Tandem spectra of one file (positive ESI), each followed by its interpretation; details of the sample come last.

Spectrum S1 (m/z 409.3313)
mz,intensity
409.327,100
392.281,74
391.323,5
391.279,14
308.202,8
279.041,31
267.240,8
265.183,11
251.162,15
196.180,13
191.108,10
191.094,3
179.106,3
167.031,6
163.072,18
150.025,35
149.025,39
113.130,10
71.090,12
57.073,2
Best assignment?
Not annotated. Observed at 2.0 min.

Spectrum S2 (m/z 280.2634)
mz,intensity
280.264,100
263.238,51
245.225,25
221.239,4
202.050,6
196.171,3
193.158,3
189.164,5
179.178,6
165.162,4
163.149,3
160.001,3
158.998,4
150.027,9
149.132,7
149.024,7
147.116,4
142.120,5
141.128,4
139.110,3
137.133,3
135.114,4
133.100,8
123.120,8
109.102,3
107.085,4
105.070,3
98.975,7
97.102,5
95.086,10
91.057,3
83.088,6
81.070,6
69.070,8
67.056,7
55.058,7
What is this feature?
Composition C18H34NO+; not identified further. (p = 1.00). Observed at 2.2 min.

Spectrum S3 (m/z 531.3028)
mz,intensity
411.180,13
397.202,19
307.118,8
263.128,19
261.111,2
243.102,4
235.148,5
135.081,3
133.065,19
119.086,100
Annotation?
No confident match or formula. Observed at 2.8 min.

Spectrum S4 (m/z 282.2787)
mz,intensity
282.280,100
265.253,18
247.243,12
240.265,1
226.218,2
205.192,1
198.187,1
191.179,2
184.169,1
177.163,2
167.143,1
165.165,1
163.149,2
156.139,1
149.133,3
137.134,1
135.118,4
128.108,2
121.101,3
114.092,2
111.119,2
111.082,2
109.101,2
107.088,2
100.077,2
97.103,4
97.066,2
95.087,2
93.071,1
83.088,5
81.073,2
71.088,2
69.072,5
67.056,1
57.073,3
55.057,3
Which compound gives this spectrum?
Composition C18H36NO+; not identified further. Likely class: Fatty Acyls. (p = 1.00). Observed at 2.9 min.

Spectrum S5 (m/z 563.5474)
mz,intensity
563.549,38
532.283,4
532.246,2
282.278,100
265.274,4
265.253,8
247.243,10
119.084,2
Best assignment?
Main product ions: 282.278 C18H36NO+, 265.253 C18H33O+, 247.243 C18H31+. Composition C36H71N2O2+; not identified further. Likely class: Fatty Acyls. (p = 1.00). Observed at 2.9 min.

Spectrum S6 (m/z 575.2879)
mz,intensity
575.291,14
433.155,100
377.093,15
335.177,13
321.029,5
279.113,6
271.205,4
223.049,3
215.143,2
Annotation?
Main product ions: 433.155 C26H20F3N2O+, 377.093 C22H12F3N2O+, 335.177 C21H23N2O2+, 271.205 C19H27O+. C35H38F3N2O2+ fits the precursor and fragments; [M+H]+ of C35H37F3N2O2. Structure not assigned. Observed at 3.0 min.

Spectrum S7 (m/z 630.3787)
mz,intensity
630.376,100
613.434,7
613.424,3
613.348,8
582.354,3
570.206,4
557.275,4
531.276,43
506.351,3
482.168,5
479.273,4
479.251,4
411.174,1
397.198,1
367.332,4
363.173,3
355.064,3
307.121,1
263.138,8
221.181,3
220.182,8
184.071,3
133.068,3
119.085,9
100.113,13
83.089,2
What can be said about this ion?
No confident match or formula. Observed at 3.1 min.

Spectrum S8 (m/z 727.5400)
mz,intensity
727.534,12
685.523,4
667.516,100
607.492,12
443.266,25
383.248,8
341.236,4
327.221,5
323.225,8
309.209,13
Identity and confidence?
No confident match or formula. Observed at 3.2 min.

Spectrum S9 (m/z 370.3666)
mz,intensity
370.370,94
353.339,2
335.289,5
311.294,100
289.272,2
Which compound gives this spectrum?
Composition C23H48NO2+; not identified further. (p = 1.00). Observed at 3.3 min.

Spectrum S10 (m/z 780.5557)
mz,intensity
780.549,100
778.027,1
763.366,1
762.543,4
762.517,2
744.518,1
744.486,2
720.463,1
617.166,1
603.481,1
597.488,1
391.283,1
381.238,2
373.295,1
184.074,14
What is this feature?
Level 3: PC 36:5 | C44H78NO8P | [M+H]+. Observed at 3.6 min.

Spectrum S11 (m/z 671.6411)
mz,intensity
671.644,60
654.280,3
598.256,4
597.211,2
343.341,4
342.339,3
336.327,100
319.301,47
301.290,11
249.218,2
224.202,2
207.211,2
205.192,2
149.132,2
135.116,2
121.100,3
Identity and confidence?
Main product ions: 336.327 C22H42NO+, 319.301 C22H39O+, 301.290 C22H37+. Composition C44H83N2O2+; not identified further. (p = 0.98). Observed at 3.9 min.

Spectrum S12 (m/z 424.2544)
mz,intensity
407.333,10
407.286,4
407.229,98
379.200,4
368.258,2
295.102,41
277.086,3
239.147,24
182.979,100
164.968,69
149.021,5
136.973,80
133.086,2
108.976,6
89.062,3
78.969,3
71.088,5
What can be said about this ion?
Peaks explained: 407.229 C20H39O4S2+, 182.979 C4H7O4S2+, 136.973 C3H5O2S2+. C20H42NO4S2+; most likely C20H38O4S2 as [M+NH4]+. No structure assigned. (p = 0.95). Observed at 4.0 min.
Structure candidates for C20H38O4S2 [M+NH4]+, most likely first: CCCCC(CC)COC(=O)CSSCC(=O)OCC(CC)CCCC, p=29%; CC(C)CCCCCOC(=O)CSSCC(=O)OCCCCCC(C)C, p=14%; octyl 2-[(2-octoxy-2-oxoethyl)disulfanyl]acetate, CCCCCCCCOC(=O)CSSCC(=O)OCCCCCCCC, p=7%; CCCCC(C)CCOC(=O)CSSCC(=O)OCCC(C)CCCC, p=4%; CC(C)CCC(C)COC(=O)CSSCC(=O)OCC(C)CCC(C)C, p=3%; something else, p=43%

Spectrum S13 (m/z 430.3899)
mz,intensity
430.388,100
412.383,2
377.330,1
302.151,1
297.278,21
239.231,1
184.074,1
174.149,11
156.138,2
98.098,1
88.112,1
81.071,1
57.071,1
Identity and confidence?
C25H52NO4+; most likely C25H51NO4 as [M+H]+. No structure assigned. Likely class: Fatty Acyls. (p = 0.97). Observed at 4.1 min.
Structure candidates for C25H51NO4 [M+H]+, most likely first: CCCCCCCCCCCCCCCC(=O)OC(C)CN(CC(C)O)CC(C)O (in silico), p=17%; something else, p=83%

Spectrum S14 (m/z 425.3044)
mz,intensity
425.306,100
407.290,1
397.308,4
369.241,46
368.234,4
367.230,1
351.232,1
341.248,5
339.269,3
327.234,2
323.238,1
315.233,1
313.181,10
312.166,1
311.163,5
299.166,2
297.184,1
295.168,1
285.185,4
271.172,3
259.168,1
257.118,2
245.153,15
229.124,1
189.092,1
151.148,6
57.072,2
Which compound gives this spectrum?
Main product ions: 369.241 C24H33O3+, 313.181 C20H25O3+, 245.153 C16H21O2+. Ion formula probably C28H41O3+. (p = 0.87). Observed at 4.3 min.

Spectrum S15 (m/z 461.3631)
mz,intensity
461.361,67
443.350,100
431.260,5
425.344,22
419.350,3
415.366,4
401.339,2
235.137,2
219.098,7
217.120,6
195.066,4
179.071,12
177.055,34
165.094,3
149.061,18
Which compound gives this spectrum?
Composition C29H49O4+; not identified further. Likely class: Prenol lipids. (p = 0.99). Observed at 4.5 min.
Structure candidates for C29H48O4 [M+H]+, most likely first: Cc1c(C)c2c(c(C(=O)O)c1O)CCC(C)(CCCC(C)CCCC(C)CCCC(C)C)O2, p=27%; Cc1c(O)c(C)c(C(=O)O)c2c1CCC(C)(CCCC(C)CCCC(C)CCCC(C)C)O2, p=23%; Cc1c(O)c(C(=O)O)c(C)c2c1CCC(C)(CCCC(C)CCCC(C)CCCC(C)C)O2 (in silico), p=5%; CCCCCCCCCCCCCCCCC1(C)CCc2c(c(C)c(C)c(O)c2C(=O)O)O1, p=4%; something else, p=41%

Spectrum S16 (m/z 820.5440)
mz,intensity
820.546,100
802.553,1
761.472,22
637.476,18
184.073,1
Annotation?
C44H80NNaO9P+; most likely C44H80NO9P as [M+Na]+. No structure assigned. Likely class: Glycerophospholipids. (p = 0.92). Observed at 4.5 min.

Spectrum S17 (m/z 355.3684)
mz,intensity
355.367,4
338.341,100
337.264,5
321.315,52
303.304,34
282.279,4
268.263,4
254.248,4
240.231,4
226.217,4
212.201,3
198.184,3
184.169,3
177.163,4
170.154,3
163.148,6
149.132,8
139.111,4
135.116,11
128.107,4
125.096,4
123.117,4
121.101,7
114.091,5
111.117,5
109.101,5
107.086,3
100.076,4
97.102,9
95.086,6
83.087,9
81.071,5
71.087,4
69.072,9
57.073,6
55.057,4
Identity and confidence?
Ion formula probably C22H47N2O+. (p = 0.81). Observed at 4.6 min.

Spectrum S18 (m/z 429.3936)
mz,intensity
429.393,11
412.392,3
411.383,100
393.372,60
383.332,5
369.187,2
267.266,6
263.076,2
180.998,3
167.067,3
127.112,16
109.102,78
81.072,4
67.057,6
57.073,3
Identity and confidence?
C26H53O4+; most likely C26H52O4 as [M+H]+. No structure assigned. Likely class: Fatty Acyls. (p = 0.99). Observed at 4.6 min.

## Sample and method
Organism or sample type: Rattus norvegicus
Genotype: low capacity runner
Material: plasma
Time: 52 weeks of diet
Method: reversed phase LC-QTOF
Treatment: caloric restriction 40%
Feeding state: Fed
Study: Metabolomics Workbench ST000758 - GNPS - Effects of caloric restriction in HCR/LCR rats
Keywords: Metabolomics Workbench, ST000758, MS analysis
